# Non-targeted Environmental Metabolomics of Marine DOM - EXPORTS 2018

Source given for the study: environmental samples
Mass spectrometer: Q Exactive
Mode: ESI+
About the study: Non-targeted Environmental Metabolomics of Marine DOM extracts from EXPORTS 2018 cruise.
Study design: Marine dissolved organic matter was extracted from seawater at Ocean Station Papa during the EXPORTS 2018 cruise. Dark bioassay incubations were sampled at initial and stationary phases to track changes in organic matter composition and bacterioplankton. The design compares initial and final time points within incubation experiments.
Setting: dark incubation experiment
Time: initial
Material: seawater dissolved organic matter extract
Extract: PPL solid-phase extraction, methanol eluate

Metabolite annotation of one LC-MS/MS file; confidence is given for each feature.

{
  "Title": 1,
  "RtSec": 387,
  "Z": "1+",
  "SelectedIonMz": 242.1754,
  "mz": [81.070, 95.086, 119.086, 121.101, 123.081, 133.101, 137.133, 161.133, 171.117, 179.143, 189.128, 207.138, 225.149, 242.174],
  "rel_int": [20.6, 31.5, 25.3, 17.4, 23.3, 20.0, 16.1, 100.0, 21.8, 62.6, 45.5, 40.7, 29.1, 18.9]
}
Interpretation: The ion is C13H24NO3+.
Fragment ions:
  m/z 242.174 precursor
  m/z 225.149 C13H21O3+
  m/z 207.138 C13H19O2+
  m/z 189.128 C13H17O+
  m/z 179.143 C12H19O+
  m/z 171.117 C13H15+
  m/z 161.133 C12H17+
  m/z 137.133 C10H17+
  m/z 133.101 C10H13+
  m/z 121.101 C9H13+
  m/z 119.086 C9H11+
  m/z 95.086 C7H11+
  m/z 81.070 C6H9+

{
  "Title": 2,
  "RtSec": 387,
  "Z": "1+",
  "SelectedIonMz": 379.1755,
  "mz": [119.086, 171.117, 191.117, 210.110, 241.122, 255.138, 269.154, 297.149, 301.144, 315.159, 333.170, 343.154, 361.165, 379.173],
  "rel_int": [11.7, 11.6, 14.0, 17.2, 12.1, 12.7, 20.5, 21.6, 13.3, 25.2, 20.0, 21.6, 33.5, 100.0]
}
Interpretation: Unassigned.

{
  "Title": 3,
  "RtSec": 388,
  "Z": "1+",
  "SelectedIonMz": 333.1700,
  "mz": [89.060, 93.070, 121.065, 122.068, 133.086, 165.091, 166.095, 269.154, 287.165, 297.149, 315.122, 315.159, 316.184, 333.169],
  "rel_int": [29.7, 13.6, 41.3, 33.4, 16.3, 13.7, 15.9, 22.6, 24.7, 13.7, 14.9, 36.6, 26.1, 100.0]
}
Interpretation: Ion C19H25O5+, likely [M+H]+ of C19H24O5; structure open.
Fragment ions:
  m/z 333.169 precursor
  m/z 315.159 C19H23O4+
  m/z 297.149 C19H21O3+
  m/z 287.165 C18H23O3+
  m/z 269.154 C18H21O2+
  m/z 165.091 C10H13O2+
  m/z 121.065 C8H9O+
  m/z 93.070 C7H9+

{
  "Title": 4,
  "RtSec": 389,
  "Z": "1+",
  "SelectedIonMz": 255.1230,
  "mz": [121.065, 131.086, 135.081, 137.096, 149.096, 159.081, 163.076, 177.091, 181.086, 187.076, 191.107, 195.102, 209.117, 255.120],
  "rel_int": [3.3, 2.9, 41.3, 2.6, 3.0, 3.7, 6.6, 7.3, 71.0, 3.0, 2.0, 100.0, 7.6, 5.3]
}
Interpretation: Ion C13H19O5+, likely [M+H]+ of C13H18O5; structure open.
Fragment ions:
  m/z 255.120 precursor
  m/z 209.117 C12H17O3+
  m/z 195.102 C11H15O3+
  m/z 181.086 C10H13O3+
  m/z 177.091 C11H13O2+
  m/z 163.076 C10H11O2+
  m/z 135.081 C9H11O+

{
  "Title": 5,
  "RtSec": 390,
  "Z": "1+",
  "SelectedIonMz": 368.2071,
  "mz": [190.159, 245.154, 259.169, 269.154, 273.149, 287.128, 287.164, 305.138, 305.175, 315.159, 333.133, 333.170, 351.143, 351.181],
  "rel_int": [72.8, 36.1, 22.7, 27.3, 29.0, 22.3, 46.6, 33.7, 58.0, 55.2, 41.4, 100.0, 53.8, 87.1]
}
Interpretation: The ion is C19H30NO6+.
Fragment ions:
  m/z 351.181 C19H27O6+
  m/z 333.170 C19H25O5+
  m/z 315.159 C19H23O4+
  m/z 305.175 C18H25O4+
  m/z 305.138 C17H21O5+
  m/z 287.164 C18H23O3+
  m/z 287.128 C17H19O4+
  m/z 273.149 C17H21O3+
  m/z 269.154 C18H21O2+
  m/z 259.169 C17H23O2+
  m/z 245.154 C16H21O2+
  m/z 190.159 C13H20N+

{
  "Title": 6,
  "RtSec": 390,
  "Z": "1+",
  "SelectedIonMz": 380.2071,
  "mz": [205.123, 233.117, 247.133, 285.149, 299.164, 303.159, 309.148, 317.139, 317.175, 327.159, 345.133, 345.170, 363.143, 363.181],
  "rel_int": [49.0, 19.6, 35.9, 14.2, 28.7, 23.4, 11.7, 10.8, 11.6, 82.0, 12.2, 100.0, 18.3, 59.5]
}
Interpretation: Ion C20H30NO6+, likely [M+NH4]+ of C20H26O6; structure open.
Fragment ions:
  m/z 363.181 C20H27O6+
  m/z 345.170 C20H25O5+
  m/z 327.159 C20H23O4+
  m/z 317.175 C19H25O4+
  m/z 317.139 C18H21O5+
  m/z 309.148 C20H21O3+
  m/z 303.159 C18H23O4+
  m/z 299.164 C19H23O3+
  m/z 285.149 C18H21O3+
  m/z 247.133 C15H19O3+
  m/z 233.117 C14H17O3+
  m/z 205.123 C13H17O2+

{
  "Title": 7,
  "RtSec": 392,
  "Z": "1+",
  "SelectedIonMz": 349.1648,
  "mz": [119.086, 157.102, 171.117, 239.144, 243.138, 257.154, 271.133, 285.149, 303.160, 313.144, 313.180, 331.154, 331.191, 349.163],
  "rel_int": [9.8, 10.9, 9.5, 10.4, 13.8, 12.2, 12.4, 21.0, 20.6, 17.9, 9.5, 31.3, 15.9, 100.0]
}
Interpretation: The ion is C19H25O6+.
Fragment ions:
  m/z 349.163 precursor
  m/z 331.154 C19H23O5+
  m/z 313.144 C19H21O4+
  m/z 303.160 C18H23O4+
  m/z 285.149 C18H21O3+
  m/z 271.133 C17H19O3+
  m/z 257.154 C17H21O2+
  m/z 243.138 C16H19O2+
  m/z 239.144 C17H19O+
  m/z 171.117 C13H15+
  m/z 157.102 C12H13+
  m/z 119.086 C9H11+

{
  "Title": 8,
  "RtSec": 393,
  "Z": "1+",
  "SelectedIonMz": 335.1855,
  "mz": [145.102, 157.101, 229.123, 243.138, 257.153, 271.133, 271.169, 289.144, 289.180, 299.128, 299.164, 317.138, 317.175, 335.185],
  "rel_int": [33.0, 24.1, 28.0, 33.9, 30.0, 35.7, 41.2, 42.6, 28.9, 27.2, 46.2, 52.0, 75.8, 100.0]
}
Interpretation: The ion is C19H27O5+.
Fragment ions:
  m/z 335.185 precursor
  m/z 317.175 C19H25O4+
  m/z 299.164 C19H23O3+
  m/z 289.180 C18H25O3+
  m/z 289.144 C17H21O4+
  m/z 271.169 C18H23O2+
  m/z 271.133 C17H19O3+
  m/z 257.153 C17H21O2+
  m/z 243.138 C16H19O2+
  m/z 229.123 C15H17O2+
  m/z 157.101 C12H13+
  m/z 145.102 C11H13+

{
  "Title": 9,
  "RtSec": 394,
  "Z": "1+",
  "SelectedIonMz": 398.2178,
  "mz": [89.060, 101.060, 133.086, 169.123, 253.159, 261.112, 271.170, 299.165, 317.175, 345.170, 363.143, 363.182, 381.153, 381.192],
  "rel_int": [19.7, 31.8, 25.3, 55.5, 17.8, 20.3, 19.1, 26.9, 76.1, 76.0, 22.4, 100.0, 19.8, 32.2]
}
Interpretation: Ion C20H32NO7+, likely [M+NH4]+ of C20H28O7; structure open.
Fragment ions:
  m/z 381.192 C20H29O7+
  m/z 363.182 C20H27O6+
  m/z 345.170 C20H25O5+
  m/z 317.175 C19H25O4+
  m/z 299.165 C19H23O3+
  m/z 271.170 C18H23O2+
  m/z 253.159 C18H21O+
  m/z 169.123 C10H17O2+
  m/z 133.086 C6H13O3+
  m/z 101.060 C5H9O2+
  m/z 89.060 C4H9O2+

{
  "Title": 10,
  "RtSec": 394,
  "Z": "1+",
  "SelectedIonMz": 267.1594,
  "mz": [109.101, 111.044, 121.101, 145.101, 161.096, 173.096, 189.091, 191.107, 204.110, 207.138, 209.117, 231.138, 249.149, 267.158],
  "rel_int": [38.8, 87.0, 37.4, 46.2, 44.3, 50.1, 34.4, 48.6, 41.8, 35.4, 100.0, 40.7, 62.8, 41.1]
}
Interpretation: The ion is C15H23O4+.
Fragment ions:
  m/z 267.158 precursor
  m/z 249.149 C15H21O3+
  m/z 231.138 C15H19O2+
  m/z 209.117 C12H17O3+
  m/z 207.138 C13H19O2+
  m/z 191.107 C12H15O2+
  m/z 189.091 C12H13O2+
  m/z 173.096 C12H13O+
  m/z 161.096 C11H13O+
  m/z 145.101 C11H13+
  m/z 121.101 C9H13+
  m/z 111.044 C6H7O2+
  m/z 109.101 C8H13+

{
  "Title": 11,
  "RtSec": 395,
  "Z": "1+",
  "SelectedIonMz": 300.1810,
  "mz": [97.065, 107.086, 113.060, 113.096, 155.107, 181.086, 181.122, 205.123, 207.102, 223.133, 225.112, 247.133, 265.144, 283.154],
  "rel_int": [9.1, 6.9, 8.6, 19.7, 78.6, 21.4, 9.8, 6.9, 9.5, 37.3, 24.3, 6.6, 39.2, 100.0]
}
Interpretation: Ion C15H26NO5+, likely [M+NH4]+ of C15H22O5; structure open.
Fragment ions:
  m/z 283.154 C15H23O5+
  m/z 265.144 C15H21O4+
  m/z 247.133 C15H19O3+
  m/z 225.112 C12H17O4+
  m/z 223.133 C13H19O3+
  m/z 207.102 C12H15O3+
  m/z 205.123 C13H17O2+
  m/z 181.122 C11H17O2+
  m/z 181.086 C10H13O3+
  m/z 155.107 C9H15O2+
  m/z 113.096 C7H13O+
  m/z 113.060 C6H9O2+
  m/z 107.086 C8H11+
  m/z 97.065 C6H9O+

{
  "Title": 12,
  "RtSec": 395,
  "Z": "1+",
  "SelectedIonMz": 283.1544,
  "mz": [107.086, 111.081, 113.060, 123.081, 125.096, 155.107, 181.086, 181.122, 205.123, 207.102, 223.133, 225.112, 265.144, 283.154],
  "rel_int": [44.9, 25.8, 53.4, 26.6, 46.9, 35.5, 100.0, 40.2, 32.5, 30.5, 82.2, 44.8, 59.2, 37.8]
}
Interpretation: The ion is C15H23O5+.
Fragment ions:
  m/z 283.154 precursor
  m/z 265.144 C15H21O4+
  m/z 225.112 C12H17O4+
  m/z 223.133 C13H19O3+
  m/z 207.102 C12H15O3+
  m/z 205.123 C13H17O2+
  m/z 181.122 C11H17O2+
  m/z 181.086 C10H13O3+
  m/z 155.107 C9H15O2+
  m/z 125.096 C8H13O+
  m/z 113.060 C6H9O2+
  m/z 111.081 C7H11O+
  m/z 107.086 C8H11+

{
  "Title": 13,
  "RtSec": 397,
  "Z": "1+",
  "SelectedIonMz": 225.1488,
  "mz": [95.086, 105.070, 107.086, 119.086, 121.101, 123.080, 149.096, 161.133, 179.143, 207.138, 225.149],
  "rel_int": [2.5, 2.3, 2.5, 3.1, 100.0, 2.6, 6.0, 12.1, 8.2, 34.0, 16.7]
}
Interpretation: Ion C13H21O3+, likely [M+H]+ of C13H20O3; structure open.
Fragment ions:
  m/z 225.149 precursor
  m/z 207.138 C13H19O2+
  m/z 179.143 C12H19O+
  m/z 161.133 C12H17+
  m/z 149.096 C10H13O+
  m/z 121.101 C9H13+

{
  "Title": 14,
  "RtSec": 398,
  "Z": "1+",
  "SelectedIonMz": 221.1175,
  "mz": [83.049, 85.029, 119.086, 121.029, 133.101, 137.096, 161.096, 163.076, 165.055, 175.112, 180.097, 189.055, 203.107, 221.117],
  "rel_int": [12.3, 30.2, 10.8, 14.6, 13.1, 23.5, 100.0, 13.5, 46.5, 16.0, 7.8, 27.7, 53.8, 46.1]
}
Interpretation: The ion is C13H17O3+.
Fragment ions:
  m/z 221.117 precursor
  m/z 203.107 C13H15O2+
  m/z 175.112 C12H15O+
  m/z 165.055 C9H9O3+
  m/z 163.076 C10H11O2+
  m/z 161.096 C11H13O+
  m/z 137.096 C9H13O+
  m/z 133.101 C10H13+
  m/z 121.029 C7H5O2+
  m/z 119.086 C9H11+
  m/z 85.029 C4H5O2+
  m/z 83.049 C5H7O+

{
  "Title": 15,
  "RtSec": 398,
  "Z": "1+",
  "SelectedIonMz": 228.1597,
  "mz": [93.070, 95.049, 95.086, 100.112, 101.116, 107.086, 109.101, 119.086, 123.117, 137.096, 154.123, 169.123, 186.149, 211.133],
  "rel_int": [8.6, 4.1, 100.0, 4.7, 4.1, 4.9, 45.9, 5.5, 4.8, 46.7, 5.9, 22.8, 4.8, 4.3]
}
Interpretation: The ion is C12H22NO3+.
Fragment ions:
  m/z 211.133 C12H19O3+
  m/z 186.149 C10H20NO2+
  m/z 169.123 C10H17O2+
  m/z 154.123 C9H16NO+
  m/z 137.096 C9H13O+
  m/z 123.117 C9H15+
  m/z 119.086 C9H11+
  m/z 109.101 C8H13+
  m/z 107.086 C8H11+
  m/z 100.112 C6H14N+
  m/z 95.086 C7H11+
  m/z 95.049 C6H7O+
  m/z 93.070 C7H9+

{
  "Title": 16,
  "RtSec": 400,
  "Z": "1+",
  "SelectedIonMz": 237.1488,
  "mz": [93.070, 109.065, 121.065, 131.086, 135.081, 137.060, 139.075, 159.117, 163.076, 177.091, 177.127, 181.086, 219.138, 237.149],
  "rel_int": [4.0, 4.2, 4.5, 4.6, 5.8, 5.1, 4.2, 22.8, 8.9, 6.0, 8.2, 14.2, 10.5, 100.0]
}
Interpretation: Ion C14H21O3+, likely [M+H]+ of C14H20O3; structure open.
Fragment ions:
  m/z 237.149 precursor
  m/z 219.138 C14H19O2+
  m/z 181.086 C10H13O3+
  m/z 177.127 C12H17O+
  m/z 177.091 C11H13O2+
  m/z 163.076 C10H11O2+
  m/z 159.117 C12H15+
  m/z 139.075 C8H11O2+
  m/z 137.060 C8H9O2+
  m/z 135.081 C9H11O+
  m/z 131.086 C10H11+
  m/z 121.065 C8H9O+
  m/z 109.065 C7H9O+
  m/z 93.070 C7H9+

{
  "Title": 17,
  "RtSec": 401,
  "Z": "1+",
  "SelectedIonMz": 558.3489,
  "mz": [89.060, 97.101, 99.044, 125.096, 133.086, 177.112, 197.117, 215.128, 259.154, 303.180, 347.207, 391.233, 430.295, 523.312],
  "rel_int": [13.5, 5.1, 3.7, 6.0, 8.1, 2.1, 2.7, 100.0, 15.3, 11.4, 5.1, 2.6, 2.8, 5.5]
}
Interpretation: Ion C25H52NO12+, likely [M+NH4]+ of C25H48O12; structure open.
Fragment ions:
  m/z 523.312 C25H47O11+
  m/z 303.180 C15H27O6+
  m/z 259.154 C13H23O5+
  m/z 215.128 C11H19O4+
  m/z 133.086 C6H13O3+
  m/z 125.096 C8H13O+
  m/z 97.101 C7H13+
  m/z 89.060 C4H9O2+
Candidates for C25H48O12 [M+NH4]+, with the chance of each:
  O=C(O)CCCCCCCC(=O)OCCOCCOCCOCCOCCOCCOCCOCCO (in silico) 0.13
  O=C(CCCCCCCC(=O)OCCOCCOCCOCCO)OCCOCCOCCOCCO (in silico) 0.09
  none of these 0.78

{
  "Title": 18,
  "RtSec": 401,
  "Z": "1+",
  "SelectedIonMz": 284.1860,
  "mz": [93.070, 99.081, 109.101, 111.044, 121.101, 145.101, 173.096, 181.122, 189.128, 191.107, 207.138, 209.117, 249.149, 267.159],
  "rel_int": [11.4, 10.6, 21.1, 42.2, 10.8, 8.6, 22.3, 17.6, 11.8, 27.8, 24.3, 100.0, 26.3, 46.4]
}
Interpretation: Ion C15H26NO4+, likely [M+NH4]+ of C15H22O4; structure open.
Fragment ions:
  m/z 267.159 C15H23O4+
  m/z 249.149 C15H21O3+
  m/z 209.117 C12H17O3+
  m/z 207.138 C13H19O2+
  m/z 191.107 C12H15O2+
  m/z 189.128 C13H17O+
  m/z 181.122 C11H17O2+
  m/z 173.096 C12H13O+
  m/z 145.101 C11H13+
  m/z 121.101 C9H13+
  m/z 111.044 C6H7O2+
  m/z 109.101 C8H13+
  m/z 99.081 C6H11O+
  m/z 93.070 C7H9+

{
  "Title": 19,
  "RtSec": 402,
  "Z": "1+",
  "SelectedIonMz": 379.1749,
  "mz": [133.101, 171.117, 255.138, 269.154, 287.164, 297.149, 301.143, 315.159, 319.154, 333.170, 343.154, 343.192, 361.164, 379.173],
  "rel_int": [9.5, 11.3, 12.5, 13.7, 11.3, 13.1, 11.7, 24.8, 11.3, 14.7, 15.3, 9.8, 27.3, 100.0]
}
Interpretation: Ion C20H27O7+, likely [M+H]+ of C20H26O7; structure open.
Fragment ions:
  m/z 379.173 precursor
  m/z 361.164 C20H25O6+
  m/z 343.154 C20H23O5+
  m/z 333.170 C19H25O5+
  m/z 319.154 C18H23O5+
  m/z 315.159 C19H23O4+
  m/z 301.143 C18H21O4+
  m/z 297.149 C19H21O3+
  m/z 287.164 C18H23O3+
  m/z 269.154 C18H21O2+
  m/z 255.138 C17H19O2+
  m/z 171.117 C13H15+
  m/z 133.101 C10H13+

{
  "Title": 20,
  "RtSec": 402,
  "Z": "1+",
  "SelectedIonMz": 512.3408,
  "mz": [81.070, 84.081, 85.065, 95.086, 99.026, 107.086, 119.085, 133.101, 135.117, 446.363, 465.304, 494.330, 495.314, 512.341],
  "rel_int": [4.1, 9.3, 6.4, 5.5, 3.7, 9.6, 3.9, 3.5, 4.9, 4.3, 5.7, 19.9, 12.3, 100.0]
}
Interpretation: The ion is C28H50NO5S+.
Fragment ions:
  m/z 512.341 precursor
  m/z 495.314 C28H47O5S+
  m/z 494.330 C28H48NO4S+
  m/z 465.304 C27H45O4S+
  m/z 446.363 C28H48NO3+
  m/z 135.117 C10H15+
  m/z 133.101 C10H13+
  m/z 119.085 C9H11+
  m/z 107.086 C8H11+
  m/z 99.026 C5H7S+
  m/z 95.086 C7H11+
  m/z 85.065 C5H9O+
  m/z 84.081 C5H10N+
  m/z 81.070 C6H9+
